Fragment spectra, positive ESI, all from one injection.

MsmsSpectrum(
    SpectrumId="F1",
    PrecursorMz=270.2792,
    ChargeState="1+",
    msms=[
    (53.0158, 4),
    (57.0707, 11, "C4H9+"),
    (69.0706, 4, "C5H9+"),
    (71.0862, 15, "C5H11+"),
    (80.9485, 8),
    (95.0858, 6, "C7H11+"),
    (123.0804, 6),
    (135.0028, 8),
    (158.1541, 19, "C9H20NO+"),
    (159.1566, 5),
    (184.8892, 9),
    (228.2319, 5, "C14H30NO+ (loss of C3H6)"),
    (230.1399, 8),
    (259.2823, 5),
    (270.2792, 100, "C17H36NO+ (precursor)")
]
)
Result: Ion C17H36NO+, likely [M+H]+ of C17H35NO; structure open. RT 6.7 min.
Chance of each structure for C17H35NO [M+H]+: N,N-bis(2-ethylhexyl)formamide, CCCCC(CC)CN(C=O)CC(CC)CCCC (24%); N-octylnonanamide, CCCCCCCCNC(=O)CCCCCCCC (6%); N,N-dioctylformamide, CCCCCCCCN(C=O)CCCCCCCC (4%); other (66%)

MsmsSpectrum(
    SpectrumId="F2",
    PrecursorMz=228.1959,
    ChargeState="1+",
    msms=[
    (67.0549, 27, "C5H7+"),
    (81.0705, 45, "C6H9+"),
    (83.0861, 38, "C6H11+"),
    (90.9772, 33),
    (95.0860, 100, "C7H11+"),
    (97.1016, 24, "C7H13+"),
    (109.1016, 61, "C8H13+"),
    (116.9521, 45),
    (117.9597, 40),
    (118.9677, 19),
    (119.9754, 67),
    (133.1013, 24, "C10H13+ (loss of C3H13NO2)"),
    (145.9545, 32),
    (148.0869, 17),
    (163.9650, 85),
    (165.9626, 15),
    (175.1482, 55, "C13H19+ (loss of 2 H2O + NH3)"),
    (193.1588, 21, "C13H21O+ (loss of H2O + NH3)")
]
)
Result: The ion is C13H26NO2+. RT 7.0 min.

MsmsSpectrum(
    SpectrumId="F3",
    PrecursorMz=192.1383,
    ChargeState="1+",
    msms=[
    (56.0503, 7, "C3H6N+"),
    (68.0502, 6, "C4H6N+"),
    (110.0718, 8),
    (112.0873, 15),
    (119.0494, 100, "C8H7O+ (loss of C4H11N)"),
    (124.0871, 7),
    (136.0871, 9),
    (143.9482, 7),
    (148.0868, 7),
    (149.0821, 8),
    (150.1025, 10),
    (151.0980, 17),
    (153.1136, 6),
    (175.0982, 9),
    (175.7912, 5),
    (176.0811, 6),
    (176.1181, 6),
    (192.1382, 77, "C12H18NO+ (precursor)")
]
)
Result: The ion is C12H18NO+. RT 7.5 min.

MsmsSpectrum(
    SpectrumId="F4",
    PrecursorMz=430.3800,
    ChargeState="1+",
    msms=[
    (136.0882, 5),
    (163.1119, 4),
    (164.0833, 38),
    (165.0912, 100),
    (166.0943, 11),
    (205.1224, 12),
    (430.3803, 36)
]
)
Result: No annotation. RT 7.5 min.

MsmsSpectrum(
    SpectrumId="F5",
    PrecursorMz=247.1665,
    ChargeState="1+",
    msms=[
    (107.9674, 4),
    (124.0871, 100, "C6H10N3+"),
    (125.0906, 7),
    (137.0823, 20, "C6H9N4+"),
    (161.0823, 23, "C8H9N4+ (loss of C4H10N2)"),
    (165.0773, 6),
    (179.0927, 15),
    (205.1198, 6, "C9H13N6+ (loss of C3H6)"),
    (220.1194, 4)
]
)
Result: The ion is C12H19N6+. RT 7.6 min.

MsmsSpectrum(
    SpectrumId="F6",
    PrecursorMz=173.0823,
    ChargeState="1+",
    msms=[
    (65.0267, 24, "C4H3N+•"),
    (91.0296, 6, "C5H3N2+ (loss of C4H6N2)"),
    (92.0374, 100, "C5H4N2+•"),
    (93.0452, 6, "C5H5N2+ (loss of C4H4N2)"),
    (94.0530, 5),
    (96.0323, 4),
    (100.1125, 14),
    (106.0530, 11, "C6H6N2+•"),
    (107.0480, 4),
    (111.0556, 21),
    (128.1435, 10),
    (132.0557, 16, "C7H6N3+ (loss of C2H3N)"),
    (133.0636, 90, "C7H7N3+•"),
    (134.0713, 17, "C7H8N3+ (loss of C2HN)"),
    (135.0792, 6),
    (147.0790, 19, "C8H9N3+•"),
    (173.0823, 21, "C9H9N4+ (precursor)")
]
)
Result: The ion is C9H9N4+. Possibly formed in the source. RT 7.6 min.

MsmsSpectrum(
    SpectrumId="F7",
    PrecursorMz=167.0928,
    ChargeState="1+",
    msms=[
    (109.0764, 5, "C6H9N2+ (loss of CH2N2O)"),
    (124.0871, 13, "C6H10N3+ (loss of HNCO)"),
    (125.0824, 100, "C5H9N4+ (loss of C2H2O)"),
    (126.0857, 7),
    (150.1026, 5),
    (167.0928, 10, "C7H11N4O+ (precursor)")
]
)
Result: Ion C7H11N4O+, likely [M+H]+ of C7H10N4O; structure open. RT 7.7 min.
Chance of each structure for C7H10N4O [M+H]+: CC(=O)Nc1nc(C)nc(C)n1 (in silico) (6%); CC(=O)Nc1nnc(C)c(C)n1 (in silico) (5%); N-[6-(methylamino)pyrimidin-4-yl]acetamide, CNc1cc(NC(C)=O)ncn1 (4%); other (85%)

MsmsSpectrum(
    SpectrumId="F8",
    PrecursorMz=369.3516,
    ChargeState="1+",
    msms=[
    (69.0706, 24, "C5H9+"),
    (81.0705, 60, "C6H9+"),
    (83.0862, 31, "C6H11+"),
    (95.0860, 66, "C7H11+"),
    (97.1017, 21, "C7H13+"),
    (105.0703, 20, "C8H9+"),
    (107.0859, 21, "C8H11+"),
    (109.1015, 61, "C8H13+"),
    (119.0858, 19, "C9H11+"),
    (121.1014, 26, "C9H13+"),
    (123.1171, 27, "C9H15+"),
    (133.1013, 24, "C10H13+"),
    (135.1170, 56, "C10H15+"),
    (147.1169, 89, "C11H15+"),
    (149.1326, 30, "C11H17+"),
    (161.1325, 72, "C12H17+"),
    (175.1482, 33, "C13H19+"),
    (369.3516, 100, "C27H45+ (precursor)")
]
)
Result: The ion is C27H45+. RT 7.7 min.

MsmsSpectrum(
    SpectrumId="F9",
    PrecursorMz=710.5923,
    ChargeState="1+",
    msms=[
    (91.8890, 5),
    (252.2686, 8, "C17H34N+"),
    (264.2686, 100, "C18H34N+"),
    (265.2720, 21),
    (282.2794, 10, "C18H36NO+")
]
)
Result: Ion C42H80NO7+, likely [M+H-H2O]+ of C42H81NO8; structure open. RT 7.7 min.

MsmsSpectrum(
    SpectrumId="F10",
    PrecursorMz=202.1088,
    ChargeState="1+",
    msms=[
    (79.0298, 13, "C4H3N2+"),
    (93.0452, 15, "C5H5N2+"),
    (95.0609, 5, "C5H7N2+"),
    (114.9566, 16),
    (116.9519, 5),
    (120.0560, 23, "C6H6N3+ (loss of C4H6N2)"),
    (121.0638, 8),
    (122.0715, 7, "C6H8N3+ (loss of C4H4N2)"),
    (128.1436, 7),
    (134.0715, 13, "C7H8N3+ (loss of C3H4N2)"),
    (136.0870, 7, "C7H10N3+ (loss of C3H2N2)"),
    (161.0823, 100, "C8H9N4+ (loss of C2H3N)"),
    (162.0856, 11),
    (162.1024, 6, "C9H12N3+ (loss of CN2)"),
    (163.0981, 6, "C8H11N4+ (loss of C2HN)"),
    (178.9601, 11),
    (179.0930, 12),
    (202.1089, 43, "C10H12N5+ (precursor)")
]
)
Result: The ion is C10H12N5+. RT 7.7 min.

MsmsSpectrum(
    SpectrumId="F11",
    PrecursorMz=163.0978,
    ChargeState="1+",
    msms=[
    (54.0347, 43, "C3H4N+"),
    (80.0375, 6),
    (81.0453, 37, "C4H5N2+ (loss of C4H6N2)"),
    (82.0532, 43),
    (83.0610, 4, "C4H7N2+ (loss of C4H4N2)"),
    (95.0609, 11, "C5H7N2+ (loss of C3H4N2)"),
    (97.0765, 12, "C5H9N2+ (loss of C3H2N2)"),
    (120.0560, 4, "C6H6N3+ (loss of C2H5N)"),
    (121.0637, 6),
    (122.0715, 100, "C6H8N3+ (loss of C2H3N)"),
    (123.0749, 7),
    (123.0792, 36, "C6H9N3+•"),
    (124.0872, 7, "C6H10N3+ (loss of C2HN)"),
    (136.0870, 40, "C7H10N3+ (loss of HCN)"),
    (140.0819, 10),
    (163.0978, 68, "C8H11N4+ (precursor)")
]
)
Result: The ion is C8H11N4+. RT 7.7 min.

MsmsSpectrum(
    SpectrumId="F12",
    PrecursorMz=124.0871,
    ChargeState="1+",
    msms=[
    (54.0347, 8, "C3H4N+ (loss of C3H6N2)"),
    (56.0503, 3, "C3H6N+ (loss of C3H4N2)"),
    (68.0502, 3, "C4H6N+ (loss of C2H4N2)"),
    (81.0454, 42, "C4H5N2+ (loss of C2H5N)"),
    (82.0532, 27),
    (83.0568, 5),
    (83.0610, 28, "C4H7N2+ (loss of C2H3N)"),
    (95.0609, 2, "C5H7N2+ (loss of CH3N)"),
    (107.0608, 3, "C6H7N2+ (loss of NH3)"),
    (124.0871, 100, "C6H10N3+ (precursor)")
]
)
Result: The ion is C6H10N3+. RT 7.7 min.

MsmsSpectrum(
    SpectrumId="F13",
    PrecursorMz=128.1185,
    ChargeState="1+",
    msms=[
    (58.0659, 8, "C3H8N+ (loss of C3H6N2)"),
    (59.0612, 11, "C2H7N2+ (loss of C4H7N)"),
    (70.0659, 28, "C4H8N+ (loss of C2H6N2)"),
    (83.0610, 4, "C4H7N2+ (loss of C2H7N)"),
    (84.0814, 5, "C5H10N+ (loss of CH4N2)"),
    (85.0766, 12, "C4H9N2+ (loss of C2H5N)"),
    (86.0606, 8),
    (111.0921, 100, "C6H11N2+ (loss of NH3)"),
    (112.0954, 9),
    (128.1184, 17, "C6H14N3+ (precursor)")
]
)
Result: The ion is C6H14N3+. RT 7.8 min.
Chance of each structure for C6H13N3 [M+H]+: 2-(2-methyl-4,5-dihydroimidazol-1-yl)ethanamine, CC1=NCCN1CCN (10%); other (90%)

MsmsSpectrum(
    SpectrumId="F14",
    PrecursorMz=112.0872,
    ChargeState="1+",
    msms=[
    (54.0347, 10, "C3H4N+ (loss of C2H6N2)"),
    (56.0503, 5, "C3H6N+ (loss of C2H4N2)"),
    (58.0659, 3, "C3H8N+ (loss of C2H2N2)"),
    (68.0502, 17, "C4H6N+ (loss of CH4N2)"),
    (69.0454, 2, "C3H5N2+ (loss of C2H5N)"),
    (70.0532, 4),
    (70.0658, 29, "C4H8N+ (loss of CH2N2)"),
    (71.0611, 21, "C3H7N2+ (loss of C2H3N)"),
    (72.0815, 5, "C4H10N+ (loss of CN2)"),
    (83.0610, 47, "C4H7N2+ (loss of CH3N)"),
    (84.0814, 2),
    (85.0766, 7, "C4H9N2+ (loss of HCN)"),
    (94.0656, 3),
    (95.0608, 13, "C5H7N2+ (loss of NH3)"),
    (96.0812, 12),
    (97.0764, 3),
    (110.0716, 3),
    (112.0872, 100, "C5H10N3+ (precursor)")
]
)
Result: The ion is C5H10N3+. RT 7.8 min.

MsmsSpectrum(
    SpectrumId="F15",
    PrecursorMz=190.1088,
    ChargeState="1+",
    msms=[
    (67.0298, 58, "C3H3N2+"),
    (80.0501, 11, "C5H6N+"),
    (81.0453, 5, "C4H5N2+"),
    (107.0608, 22, "C6H7N2+ (loss of C3H5N3)"),
    (108.0559, 7, "C5H6N3+ (loss of C4H6N2)"),
    (108.9046, 5),
    (109.0764, 6, "C6H9N2+ (loss of C3H3N3)"),
    (110.0716, 6, "C5H8N3+ (loss of C4H4N2)"),
    (122.0715, 6, "C6H8N3+ (loss of C3H4N2)"),
    (124.0871, 14, "C6H10N3+ (loss of C3H2N2)"),
    (148.0871, 17, "C8H10N3+ (loss of CH2N2)"),
    (149.0822, 100, "C7H9N4+ (loss of C2H3N)"),
    (150.0855, 6),
    (150.0902, 6),
    (151.0979, 5, "C7H11N4+ (loss of C2HN)"),
    (163.0977, 8, "C8H11N4+ (loss of HCN)"),
    (173.0822, 6, "C9H9N4+ (loss of NH3)"),
    (190.1088, 18, "C9H12N5+ (precursor)")
]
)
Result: The ion is C9H12N5+. RT 7.8 min.

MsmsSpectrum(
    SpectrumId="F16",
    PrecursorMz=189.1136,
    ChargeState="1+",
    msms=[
    (66.0346, 12, "C4H4N+"),
    (67.0298, 61, "C3H3N2+"),
    (80.0501, 15, "C5H6N+"),
    (85.0402, 6),
    (106.0528, 7),
    (106.9050, 6),
    (107.0607, 70, "C6H7N2+ (loss of C4H6N2)"),
    (108.0560, 12, "C5H6N3+ (loss of C5H7N)"),
    (108.0641, 5),
    (122.0715, 9, "C6H8N3+ (loss of C4H5N)"),
    (124.0871, 11, "C6H10N3+ (loss of C4H3N)"),
    (147.0666, 6, "C7H7N4+ (loss of C3H6)"),
    (148.0870, 81, "C8H10N3+ (loss of C2H3N)"),
    (149.0822, 100, "C7H9N4+ (loss of C3H4)"),
    (150.0902, 5),
    (163.0980, 6, "C8H11N4+ (loss of C2H2)"),
    (173.0822, 8, "C9H9N4+ (loss of CH4)"),
    (189.1136, 28, "C10H13N4+ (precursor)")
]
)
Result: Best ion formula, uncertain: C10H13N4+. RT 7.8 min.

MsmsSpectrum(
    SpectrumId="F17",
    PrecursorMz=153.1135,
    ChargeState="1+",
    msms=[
    (56.0503, 8, "C3H6N+ (loss of C4H7N3)"),
    (59.0612, 9, "C2H7N2+ (loss of C5H6N2)"),
    (68.0502, 9, "C4H6N+ (loss of C3H7N3)"),
    (70.0659, 17, "C4H8N+ (loss of C3H5N3)"),
    (71.0611, 17, "C3H7N2+ (loss of C4H6N2)"),
    (83.0610, 8, "C4H7N2+ (loss of C3H6N2)"),
    (85.0766, 14, "C4H9N2+ (loss of C3H4N2)"),
    (95.0609, 38, "C5H7N2+ (loss of C2H6N2)"),
    (97.0765, 19, "C5H9N2+ (loss of C2H4N2)"),
    (109.0765, 19, "C6H9N2+ (loss of CH4N2)"),
    (110.0716, 31, "C5H8N3+ (loss of C2H5N)"),
    (111.0794, 22),
    (111.0920, 41, "C6H11N2+ (loss of CH2N2)"),
    (112.0873, 100, "C5H10N3+ (loss of C2H3N)"),
    (122.0714, 11, "C6H8N3+ (loss of CH5N)"),
    (136.0871, 50, "C7H10N3+ (loss of NH3)"),
    (137.1077, 9),
    (153.1135, 74, "C7H13N4+ (precursor)")
]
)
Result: The ion is C7H13N4+. RT 7.8 min.

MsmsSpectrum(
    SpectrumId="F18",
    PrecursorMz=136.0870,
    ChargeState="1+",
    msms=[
    (54.0347, 7, "C3H4N+ (loss of C4H6N2)"),
    (55.0425, 15),
    (56.0503, 13, "C3H6N+ (loss of C4H4N2)"),
    (68.0502, 10, "C4H6N+ (loss of C3H4N2)"),
    (69.0454, 6, "C3H5N2+ (loss of C4H5N)"),
    (81.0453, 5, "C4H5N2+ (loss of C3H5N)"),
    (83.0609, 5, "C4H7N2+ (loss of C3H3N)"),
    (93.0452, 9, "C5H5N2+ (loss of C2H5N)"),
    (94.0530, 5, "C5H6N2+•"),
    (95.0609, 46, "C5H7N2+ (loss of C2H3N)"),
    (96.0561, 19, "C4H6N3+ (loss of C3H4)"),
    (96.0687, 39),
    (97.0766, 8, "C5H9N2+ (loss of C2HN)"),
    (109.0764, 38, "C6H9N2+ (loss of HCN)"),
    (110.0715, 6, "C5H8N3+ (loss of C2H2)"),
    (111.0556, 14),
    (134.0713, 8),
    (136.0870, 100, "C7H10N3+ (precursor)")
]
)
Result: The ion is C7H10N3+. RT 7.8 min.

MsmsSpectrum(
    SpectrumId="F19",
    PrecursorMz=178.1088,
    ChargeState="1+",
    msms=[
    (68.0502, 7, "C4H6N+"),
    (81.0453, 9, "C4H5N2+ (loss of C4H7N3)"),
    (95.0609, 29, "C5H7N2+ (loss of C3H5N3)"),
    (96.0561, 10, "C4H6N3+ (loss of C4H6N2)"),
    (97.0764, 8, "C5H9N2+ (loss of C3H3N3)"),
    (110.0716, 12, "C5H8N3+ (loss of C3H4N2)"),
    (111.0922, 5, "C6H11N2+ (loss of C2HN3)"),
    (112.0873, 6, "C5H10N3+ (loss of C3H2N2)"),
    (120.0559, 8, "C6H6N3+ (loss of C2H6N2)"),
    (122.0716, 8, "C6H8N3+ (loss of C2H4N2)"),
    (124.0873, 5, "C6H10N3+ (loss of C2H2N2)"),
    (134.0714, 5, "C7H8N3+ (loss of CH4N2)"),
    (136.0870, 23, "C7H10N3+ (loss of CH2N2)"),
    (137.0823, 100, "C6H9N4+ (loss of C2H3N)"),
    (138.1026, 11, "C7H12N3+ (loss of CN2)"),
    (161.0822, 15, "C8H9N4+ (loss of NH3)"),
    (162.1026, 8),
    (178.1089, 15, "C8H12N5+ (precursor)")
]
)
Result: The ion is C8H12N5+. RT 7.8 min.

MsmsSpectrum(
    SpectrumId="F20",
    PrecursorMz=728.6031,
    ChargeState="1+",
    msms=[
    (62.0310, 4),
    (77.0284, 5),
    (91.8886, 6),
    (106.0723, 4),
    (109.0050, 4),
    (119.8807, 4),
    (136.8871, 4),
    (138.0425, 5),
    (264.2685, 100, "C18H34N+"),
    (265.2719, 25),
    (268.7196, 5),
    (282.2795, 12, "C18H36NO+"),
    (342.1581, 5),
    (432.0635, 6),
    (514.8353, 6),
    (719.7151, 6)
]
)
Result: Level 3: HexCer 18:1;O2/18:0 | C42H81NO8 | [M+H]+. Double-bond positions are not determined. RT 7.8 min.

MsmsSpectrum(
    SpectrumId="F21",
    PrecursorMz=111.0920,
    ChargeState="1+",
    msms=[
    (54.0347, 5, "C3H4N+ (loss of C3H7N)"),
    (56.0503, 4, "C3H6N+ (loss of C3H5N)"),
    (68.0502, 15, "C4H6N+ (loss of C2H5N)"),
    (69.0455, 14, "C3H5N2+ (loss of C3H6)"),
    (70.0658, 37, "C4H8N+ (loss of C2H3N)"),
    (71.0611, 19, "C3H7N2+ (loss of C3H4)"),
    (81.0454, 3, "C4H5N2+ (loss of C2H6)"),
    (83.0610, 11, "C4H7N2+ (loss of C2H4)"),
    (84.0814, 4, "C5H10N+ (loss of HCN)"),
    (85.0766, 9, "C4H9N2+ (loss of C2H2)"),
    (88.0048, 11),
    (89.0025, 7),
    (94.0656, 7, "C6H8N+ (loss of NH3)"),
    (95.0609, 13, "C5H7N2+ (loss of CH4)"),
    (96.0813, 2),
    (97.0100, 6),
    (98.0076, 3),
    (111.0920, 100, "C6H11N2+ (precursor)")
]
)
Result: The ion is C6H11N2+. RT 7.9 min.

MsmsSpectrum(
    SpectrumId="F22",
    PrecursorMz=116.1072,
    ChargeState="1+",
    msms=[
    (55.0551, 15, "C4H7+ (loss of C2H7NO)"),
    (56.0503, 14, "C3H6N+ (loss of C3H8O)"),
    (58.0659, 15, "C3H8N+ (loss of C3H6O)"),
    (59.0612, 8),
    (70.0658, 24, "C4H8N+ (loss of C2H6O)"),
    (71.0611, 11),
    (71.0862, 7, "C5H11+ (loss of CH3NO)"),
    (72.0815, 47, "C4H10N+ (loss of C2H4O)"),
    (73.0767, 25),
    (74.0972, 13, "C4H12N+ (loss of C2H2O)"),
    (75.0110, 8),
    (76.0400, 8),
    (77.0140, 9),
    (81.0705, 16, "C6H9+ (loss of H2O + NH3)"),
    (97.0765, 8),
    (98.0969, 100, "C6H12N+ (loss of H2O)"),
    (100.1126, 50),
    (116.1073, 51, "C6H14NO+ (precursor)")
]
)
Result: The ion is C6H14NO+. RT 7.9 min.

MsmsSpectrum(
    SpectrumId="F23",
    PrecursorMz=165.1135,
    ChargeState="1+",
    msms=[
    (81.0454, 6, "C4H5N2+ (loss of C4H8N2)"),
    (83.0610, 11, "C4H7N2+ (loss of C4H6N2)"),
    (95.0609, 4, "C5H7N2+ (loss of C3H6N2)"),
    (97.0766, 5, "C5H9N2+ (loss of C3H4N2)"),
    (107.0608, 5, "C6H7N2+ (loss of C2H6N2)"),
    (122.0715, 31, "C6H8N3+ (loss of C2H5N)"),
    (124.0872, 46, "C6H10N3+ (loss of C2H3N)"),
    (125.0824, 100, "C5H9N4+ (loss of C3H4)"),
    (148.0870, 10, "C8H10N3+ (loss of NH3)"),
    (149.0825, 7, "C7H9N4+ (loss of CH4)"),
    (150.1028, 5),
    (165.1136, 22, "C8H13N4+ (precursor)")
]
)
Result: The ion is C8H13N4+. RT 7.9 min.

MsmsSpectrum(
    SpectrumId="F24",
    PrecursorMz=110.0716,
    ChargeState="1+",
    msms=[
    (54.0347, 3, "C3H4N+ (loss of C2H4N2)"),
    (56.0503, 4, "C3H6N+ (loss of C2H2N2)"),
    (68.0502, 24, "C4H6N+ (loss of CH2N2)"),
    (69.0455, 38, "C3H5N2+ (loss of C2H3N)"),
    (70.0295, 2),
    (70.0659, 37, "C4H8N+ (loss of CN2)"),
    (71.0611, 3, "C3H7N2+ (loss of C2HN)"),
    (81.0454, 10, "C4H5N2+ (loss of CH3N)"),
    (82.0658, 3),
    (83.0610, 10, "C4H7N2+ (loss of HCN)"),
    (84.0814, 3),
    (88.0048, 22),
    (89.0025, 3),
    (93.0452, 5, "C5H5N2+ (loss of NH3)"),
    (94.0656, 7),
    (95.0609, 6),
    (97.0100, 10),
    (110.0717, 100, "C5H8N3+ (precursor)")
]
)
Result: The ion is C5H8N3+. RT 8.0 min.

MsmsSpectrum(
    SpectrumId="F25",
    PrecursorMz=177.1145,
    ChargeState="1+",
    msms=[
    (68.0502, 15, "C4H6N+"),
    (81.0454, 12, "C4H5N2+ (loss of C5H8N2)"),
    (82.0532, 12),
    (94.0531, 20, "C5H6N2+•"),
    (95.0609, 50, "C5H7N2+ (loss of C4H6N2)"),
    (97.0765, 19, "C5H9N2+ (loss of C4H4N2)"),
    (109.0763, 16, "C6H9N2+ (loss of C3H4N2)"),
    (110.0717, 20, "C5H8N3+ (loss of C4H5N)"),
    (120.0560, 14, "C6H6N3+ (loss of C3H7N)"),
    (122.0715, 28, "C6H8N3+ (loss of C3H5N)"),
    (134.0714, 52, "C7H8N3+ (loss of C2H5N)"),
    (135.0747, 14),
    (135.0792, 100, "C7H9N3+•"),
    (136.0825, 22),
    (136.0871, 77, "C7H10N3+ (loss of C2H3N)"),
    (137.0823, 84, "C6H9N4+ (loss of C3H4)"),
    (161.0823, 33, "C8H9N4+ (loss of CH4)"),
    (177.1142, 54, "C9H13N4+ (precursor)")
]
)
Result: The ion is C9H13N4+. RT 8.0 min.

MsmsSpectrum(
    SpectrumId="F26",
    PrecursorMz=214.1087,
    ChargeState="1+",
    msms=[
    (91.0296, 10, "C5H3N2+"),
    (97.0766, 9, "C5H9N2+"),
    (107.0607, 17, "C6H7N2+"),
    (121.0638, 8),
    (132.0558, 56, "C7H6N3+ (loss of C4H6N2)"),
    (133.0638, 25, "C7H7N3+•"),
    (134.0714, 32, "C7H8N3+ (loss of C4H4N2)"),
    (136.0871, 9, "C7H10N3+ (loss of C4H2N2)"),
    (146.0714, 16, "C8H8N3+ (loss of C3H4N2)"),
    (148.0872, 8, "C8H10N3+ (loss of C3H2N2)"),
    (173.0824, 100, "C9H9N4+ (loss of C2H3N)"),
    (174.0779, 12, "C8H8N5+ (loss of C3H4)"),
    (174.0903, 85, "C9H10N4+•"),
    (175.0978, 22, "C9H11N4+ (loss of C2HN)"),
    (187.0982, 10, "C10H11N4+ (loss of HCN)"),
    (188.1057, 9),
    (200.0934, 11, "C10H10N5+ (loss of CH2)"),
    (214.1091, 41, "C11H12N5+ (precursor)")
]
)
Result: The ion is C11H12N5+. RT 8.0 min.

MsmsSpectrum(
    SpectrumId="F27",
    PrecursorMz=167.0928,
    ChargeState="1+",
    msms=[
    (109.0764, 6, "C6H9N2+ (loss of CH2N2O)"),
    (124.0872, 12, "C6H10N3+ (loss of HNCO)"),
    (125.0824, 100, "C5H9N4+ (loss of C2H2O)"),
    (126.0857, 6),
    (150.1026, 9),
    (167.0929, 9, "C7H11N4O+ (precursor)")
]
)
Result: The ion is C7H11N4O+. RT 8.0 min.

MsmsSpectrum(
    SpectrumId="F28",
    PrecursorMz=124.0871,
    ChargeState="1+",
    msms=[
    (54.0347, 7, "C3H4N+ (loss of C3H6N2)"),
    (56.0503, 4, "C3H6N+ (loss of C3H4N2)"),
    (68.0502, 3, "C4H6N+ (loss of C2H4N2)"),
    (81.0454, 43, "C4H5N2+ (loss of C2H5N)"),
    (82.0532, 31),
    (83.0568, 5),
    (83.0610, 26, "C4H7N2+ (loss of C2H3N)"),
    (95.0609, 2, "C5H7N2+ (loss of CH3N)"),
    (97.0765, 2, "C5H9N2+ (loss of HCN)"),
    (107.0608, 3, "C6H7N2+ (loss of NH3)"),
    (124.0871, 100, "C6H10N3+ (precursor)")
]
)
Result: The ion is C6H10N3+. RT 8.1 min.

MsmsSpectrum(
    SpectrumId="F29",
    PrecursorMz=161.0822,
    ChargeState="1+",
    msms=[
    (54.0347, 27, "C3H4N+"),
    (68.0502, 13, "C4H6N+ (loss of C4H3N3)"),
    (79.0297, 21, "C4H3N2+ (loss of C4H6N2)"),
    (80.0375, 52, "C4H4N2+•"),
    (81.0453, 22, "C4H5N2+ (loss of C4H4N2)"),
    (82.0531, 24),
    (93.0452, 27, "C5H5N2+ (loss of C3H4N2)"),
    (95.0608, 9, "C5H7N2+ (loss of C3H2N2)"),
    (97.0765, 6),
    (119.0606, 6, "C7H7N2+ (loss of CH2N2)"),
    (120.0558, 100, "C6H6N3+ (loss of C2H3N)"),
    (121.0636, 99, "C6H7N3+•"),
    (122.0714, 47, "C6H8N3+ (loss of C2HN)"),
    (123.0793, 23),
    (134.0713, 12, "C7H8N3+ (loss of HCN)"),
    (136.0870, 22),
    (138.0662, 22),
    (161.0822, 90, "C8H9N4+ (precursor)")
]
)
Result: The ion is C8H9N4+. RT 8.1 min.

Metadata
Mass spectrometer: Q Exactive
Study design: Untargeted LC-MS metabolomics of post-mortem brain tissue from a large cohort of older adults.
Run type: blank
Project: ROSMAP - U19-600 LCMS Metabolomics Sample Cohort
